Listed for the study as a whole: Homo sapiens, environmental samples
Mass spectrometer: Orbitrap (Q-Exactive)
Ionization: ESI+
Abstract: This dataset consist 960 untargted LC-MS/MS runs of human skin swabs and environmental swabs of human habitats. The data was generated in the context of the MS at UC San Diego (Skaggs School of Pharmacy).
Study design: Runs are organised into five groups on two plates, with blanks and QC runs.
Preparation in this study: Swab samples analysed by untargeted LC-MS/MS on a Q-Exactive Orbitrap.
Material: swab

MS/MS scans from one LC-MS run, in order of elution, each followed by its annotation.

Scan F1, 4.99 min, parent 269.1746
195.138 <999> "C12H19O2+ (loss of C3H6O2)"; 109.102 <217> "C8H13+"; 196.141 <143>; 139.075 <119> "C8H11O2+"; 149.132 <118> "C11H17+"; 151.148 <106> "C11H19+"; 251.200 <105>; 135.081 <96> "C9H11O+"; 193.159 <95> "C13H21O+ (loss of C2H4O3)"; 95.086 <89> "C7H11+"; 167.143 <87> "C11H19O+"; 137.096 <82> "C9H13O+"; 191.143 <74> "C13H19O+ (loss of C2H6O3)"; 121.103 <59>; 107.086 <54> "C8H11+"; 175.148 <51> "C13H19+ (loss of C2H6O4)"; 111.081 <50> "C7H11O+"; 153.092 <50> "C9H13O2+"
Assignment: Ion C15H25O4+, likely [M+H]+ of C15H24O4; structure open.

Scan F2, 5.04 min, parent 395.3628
395.363 <999> "C24H47N2O2+ (precursor)"; 197.201 <631> "C12H25N2+"; 377.352 <361> "C24H45N2O+ (loss of H2O)"; 378.356 <116>; 133.065 <95> "C9H9O+"; 198.204 <85>; 180.174 <53> "C12H22N+"; 198.185 <42> "C12H24NO+"; 163.148 <18>; 83.086 <17>; 107.086 <16>; 119.086 <16>; 337.105 <15>; 81.070 <14>; 124.112 <14>; 121.101 <13>
Assignment: Ion formula C24H47N2O2+; adduct and structure open.

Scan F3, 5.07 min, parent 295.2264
133.065 <999> "C9H9O+"; 277.216 <702> "C18H29O2+ (loss of H2O)"; 295.226 <651> "C18H31O3+ (precursor)"; 85.029 <467> "C4H5O2+"; 97.029 <461> "C5H5O2+"; 109.101 <351> "C8H13+"; 95.086 <333> "C7H11+"; 121.101 <301> "C9H13+"; 107.086 <258> "C8H11+"; 81.071 <217>; 133.101 <190> "C10H13+"; 135.117 <181> "C10H15+"; 123.081 <173> "C8H11O+"; 278.220 <173>; 123.117 <163>; 93.070 <156> "C7H9+"; 137.096 <156> "C9H13O+"; 107.049 <152> "C7H7O+"
Assignment: Ion formula C18H31O3+; adduct and structure open.

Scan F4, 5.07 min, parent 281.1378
133.065 <999> "C9H9O+"; 95.086 <152> "C7H11+"; 109.102 <149> "C8H13+"; 107.086 <121> "C8H11+"; 134.068 <120>; 135.081 <102> "C9H11O+"; 135.119 <84>; 81.070 <69> "C6H9+"; 265.217 <68>; 123.119 <68>; 83.086 <62> "C6H11+"; 149.132 <59> "C11H17+"; 121.103 <58>; 123.081 <52> "C8H11O+"; 97.102 <52> "C7H13+"; 119.086 <47> "C9H11+"; 137.133 <47> "C10H17+"; 113.061 <46>
Assignment: Ion formula C15H21O5+; adduct and structure open.

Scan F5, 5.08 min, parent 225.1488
225.148 <999> "C13H21O3+ (precursor)"; 207.138 <857> "C13H19O2+ (loss of H2O)"; 95.086 <152> "C7H11+"; 90.977 <144>; 109.101 <140> "C8H13+"; 208.142 <119>; 81.070 <89> "C6H9+"; 149.132 <80> "C11H17+ (loss of C2H4O3)"; 121.101 <75> "C9H13+"; 125.071 <72>; 124.089 <59>; 107.086 <59> "C8H11+"; 123.117 <58>; 97.102 <56> "C7H13+"; 135.119 <53>; 191.179 <52>; 83.086 <51> "C6H11+"; 93.071 <45>
Assignment: Ion C13H21O3+, likely [M+H]+ of C13H20O3; structure open.
